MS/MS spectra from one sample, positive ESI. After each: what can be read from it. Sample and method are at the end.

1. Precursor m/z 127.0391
71.0495 (96, C4H7O+ (loss of C2O2)), 81.0337 (353, C5H5O+ (loss of CH2O2)), 81.0701 (12), 83.0129 (13), 83.0493 (43, C5H7O+ (loss of CO2)), 84.0447 (24), 84.9599 (13), 85.0286 (19), 97.0284 (14), 98.9843 (284), 99.0442 (130, C5H7O2+ (loss of CO)), 100.0243 (14), 105.0035 (15), 109.0286 (594, C6H5O2+ (loss of H2O)), 110.0239 (62), 116.9726 (30), 121.9668 (13), 127.0392 (999, C6H7O3+ (precursor))
Assignment: Ion formula C6H7O3+; adduct and structure open. (p = 1.00). It comes off at 323 s.

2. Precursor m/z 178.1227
88.0215 (10), 91.0543 (391, C7H7+ (loss of C4H9NO)), 95.0491 (14), 118.0865 (12), 119.0492 (775, C8H7O+ (loss of C3H9N)), 122.0605 (11), 135.0315 (10), 150.0551 (70), 154.9421 (13), 172.9528 (112), 173.0220 (11), 178.1227 (999, C11H16NO+ (precursor))
Assignment: Ion formula C11H16NO+; adduct and structure open. (p = 1.00). It comes off at 318 s.
Possible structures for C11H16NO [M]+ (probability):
  0.12 [(E)-2-(4-hydroxyphenyl)ethenyl]-trimethylazanium, C[N+](C)(C)C=Cc1ccc(O)cc1
  0.10 trimethyl(phenacyl)azanium, C[N+](C)(C)CC(=O)c1ccccc1
  0.06 trimethyl-(4-methylbenzoyl)azanium, Cc1ccc(C(=O)[N+](C)(C)C)cc1
  0.05 (2-formylphenyl)methyl-trimethylazanium, C[N+](C)(C)Cc1ccccc1C=O
  0.67 other

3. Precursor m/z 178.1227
91.0543 (402, C7H7+ (loss of C4H9NO)), 95.0491 (14), 118.0865 (15), 119.0492 (753, C8H7O+ (loss of C3H9N)), 122.0600 (13), 135.0312 (11), 150.0551 (84), 154.9417 (25), 172.9527 (172), 173.0217 (16), 178.1227 (999, C11H16NO+ (precursor))
Assignment: Ion formula C11H16NO+; adduct and structure open. (p = 1.00). It comes off at 309 s.
Possible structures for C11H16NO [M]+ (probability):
  0.12 [(E)-2-(4-hydroxyphenyl)ethenyl]-trimethylazanium, C[N+](C)(C)C=Cc1ccc(O)cc1
  0.10 trimethyl(phenacyl)azanium, C[N+](C)(C)CC(=O)c1ccccc1
  0.06 trimethyl-(4-methylbenzoyl)azanium, Cc1ccc(C(=O)[N+](C)(C)C)cc1
  0.05 (2-formylphenyl)methyl-trimethylazanium, C[N+](C)(C)Cc1ccccc1C=O
  0.67 other

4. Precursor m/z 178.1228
88.0218 (8), 91.0543 (411, C7H7+ (loss of C4H9NO)), 95.0493 (12), 119.0493 (775, C8H7O+ (loss of C3H9N)), 122.0601 (15), 135.0317 (15), 150.0551 (87), 154.9420 (18), 172.9530 (129), 173.0221 (21), 178.1228 (999, C11H16NO+ (precursor))
Assignment: Ion formula C11H16NO+; adduct and structure open. (p = 1.00). It comes off at 328 s.
Possible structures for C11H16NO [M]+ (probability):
  0.12 [(E)-2-(4-hydroxyphenyl)ethenyl]-trimethylazanium, C[N+](C)(C)C=Cc1ccc(O)cc1
  0.10 trimethyl(phenacyl)azanium, C[N+](C)(C)CC(=O)c1ccccc1
  0.06 trimethyl-(4-methylbenzoyl)azanium, Cc1ccc(C(=O)[N+](C)(C)C)cc1
  0.05 (2-formylphenyl)methyl-trimethylazanium, C[N+](C)(C)Cc1ccccc1C=O
  0.67 other

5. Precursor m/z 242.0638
84.0446 (83, C4H6NO+), 84.9597 (44), 156.0663 (51, C7H10NO3+ (loss of CH3NaO3)), 168.0664 (87, C8H10NO3+ (loss of H3NaO3)), 178.0509 (49), 188.9245 (53), 192.0272 (239), 196.0607 (66), 197.8223 (42), 208.8845 (176), 224.0532 (306, C8H11NNaO5+ (loss of H2O)), 224.0920 (62), 231.8988 (148), 236.8786 (54), 242.0639 (999, C8H13NNaO6+ (precursor))
Assignment: Likely formula C8H13NO6 ([M+Na]+, ion C8H13NNaO6+). (p = 0.92). It comes off at 327 s.
Possible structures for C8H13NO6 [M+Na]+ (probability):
  0.23 CC(=O)NC1C(=O)OC(CO)C(O)C1O
  0.10 2-[(2-methoxyacetyl)amino]pentanedioic acid, COCC(=O)NC(CCC(=O)O)C(=O)O
  0.67 other

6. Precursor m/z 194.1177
72.0812 (18), 98.0603 (33), 105.0336 (52, C7H5O+ (loss of C4H11NO)), 106.0370 (77), 107.0493 (129, C7H7O+ (loss of C4H9NO)), 135.0442 (990, C8H7O2+ (loss of C3H9N)), 136.0758 (16), 148.0757 (34), 166.0865 (52, C9H12NO2+ (loss of C2H4)), 166.9460 (32), 170.9141 (35), 171.0271 (20), 172.9524 (17), 176.0706 (20), 177.1107 (68), 184.9566 (80), 188.9248 (168), 194.1179 (999, C11H16NO2+ (precursor))
Assignment: Ion formula C11H16NO2+; adduct and structure open. (p = 1.00). It comes off at 322 s.

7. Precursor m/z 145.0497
71.0495 (260, C4H7O+ (loss of C2H2O3)), 81.0337 (96, C5H5O+ (loss of CH2O2 + H2O)), 83.0129 (18), 84.9600 (13), 85.0286 (99, C4H5O2+ (loss of C2H4O2)), 90.9478 (21), 97.0076 (83), 97.0285 (17), 99.0441 (999, C5H7O2+ (loss of CH2O2)), 100.0756 (46), 101.0235 (16), 103.9557 (18), 116.9663 (18), 118.9676 (55), 121.9663 (272), 122.0193 (552), 127.0390 (207, C6H7O3+ (loss of H2O)), 145.0497 (164, C6H9O4+ (precursor))
Assignment: Ion formula C6H9O4+; adduct and structure open. (p = 1.00). It comes off at 314 s.

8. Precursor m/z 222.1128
88.0392 (17), 89.0232 (12), 91.0543 (436, C7H7+), 95.0490 (15), 106.0499 (63, C3H8NO3+), 107.0491 (63, C7H7O+), 118.0412 (126, C8H6O+•), 119.0492 (647, C8H7O+), 121.0650 (13), 135.0441 (387, C8H7O2+ (loss of C4H9NO)), 151.0393 (39, C8H7O3+ (loss of C4H9N)), 163.0392 (220, C9H7O3+ (loss of C3H9N)), 172.9518 (11), 176.0558 (10), 176.0703 (11), 178.1228 (560, C11H16NO+ (loss of CO2)), 204.0674 (16), 222.1127 (999, C12H16NO3+ (precursor))
Assignment: Ion formula C12H16NO3+; adduct and structure open. (p = 1.00). It comes off at 310 s.

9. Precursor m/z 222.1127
88.0395 (15), 89.0236 (9), 91.0543 (338, C7H7+), 98.9844 (13), 106.0499 (16), 107.0490 (54, C7H7O+), 118.0414 (123, C8H6O+•), 119.0492 (626, C8H7O+), 130.0496 (7), 135.0441 (338, C8H7O2+ (loss of C4H9NO)), 148.0755 (8), 151.0394 (45, C8H7O3+ (loss of C4H9N)), 163.0391 (201, C9H7O3+ (loss of C3H9N)), 172.9527 (10), 178.1228 (474, C11H16NO+ (loss of CO2)), 179.8995 (7), 204.0658 (7), 222.1127 (999, C12H16NO3+ (precursor))
Assignment: Ion formula C12H16NO3+; adduct and structure open. (p = 1.00). It comes off at 320 s.

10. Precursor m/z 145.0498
71.0131 (14), 71.0495 (254, C4H7O+ (loss of C2H2O3)), 81.0338 (100, C5H5O+ (loss of CH2O2 + H2O)), 83.0129 (17), 84.9600 (16), 85.0286 (105, C4H5O2+ (loss of C2H4O2)), 90.9478 (24), 97.0077 (91), 97.0282 (25), 99.0442 (999, C5H7O2+ (loss of CH2O2)), 100.0759 (45), 101.0234 (15), 103.9558 (23), 118.9676 (50), 121.9663 (270), 122.0194 (568), 127.0391 (226, C6H7O3+ (loss of H2O)), 145.0497 (161, C6H9O4+ (precursor))
Assignment: Ion formula C6H9O4+; adduct and structure open. (p = 1.00). It comes off at 324 s.

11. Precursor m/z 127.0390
71.0495 (108, C4H7O+ (loss of C2O2)), 81.0337 (374, C5H5O+ (loss of CH2O2)), 81.0701 (11), 83.0493 (34, C5H7O+ (loss of CO2)), 84.0445 (22), 85.0284 (19), 95.0126 (12), 97.0284 (12), 98.9843 (80), 99.0441 (150, C5H7O2+ (loss of CO)), 103.9562 (11), 105.0034 (11), 109.0285 (619, C6H5O2+ (loss of H2O)), 110.0238 (58), 116.9725 (30), 118.9436 (12), 121.9666 (13), 127.0391 (999, C6H7O3+ (precursor))
Assignment: Ion formula C6H7O3+; adduct and structure open. (p = 1.00). It comes off at 313 s.

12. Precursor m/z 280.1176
84.0446 (313, C4H6NO+), 85.0285 (59, C4H5O2+), 87.0316 (238), 91.0543 (369, C7H7+), 103.0543 (149, C8H7+), 120.0809 (654, C8H10N+), 130.0501 (114, C5H8NO3+), 130.0653 (272, C9H8N+), 131.0580 (256), 132.0807 (384, C9H10N+), 144.0809 (209, C10H10N+), 156.0805 (210, C11H10N+), 198.0916 (231, C13H12NO+ (loss of CH6O4)), 216.1024 (184, C13H14NO2+ (loss of CH2O2 + H2O)), 234.1127 (999, C13H16NO3+ (loss of CH2O2)), 244.0977 (61, C14H14NO3+ (loss of 2 H2O)), 262.1075 (859, C14H16NO4+ (loss of H2O)), 280.1212 (376, C14H18NO5+ (precursor))
Assignment: Ion formula C14H18NO5+; adduct and structure open. Class: Carboxylic acids and derivatives. (p = 0.99). It comes off at 311 s.
Possible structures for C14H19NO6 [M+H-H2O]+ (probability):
  0.27 O=C(O)C(Cc1ccccc1)NCC(=O)C(O)C(O)CO
  0.11 O=C(O)C(Cc1ccccc1)NCC1(O)OCC(O)C1O
  0.62 other

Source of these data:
Sample origin: Solanum lycopersicum
Instrument: Q Exactive
Time: 1 days post planting
Extract: methanol-water (1:1)
Method: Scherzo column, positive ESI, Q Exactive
Material: Seedling
Data set: Tomato Endophyte Positive Mode
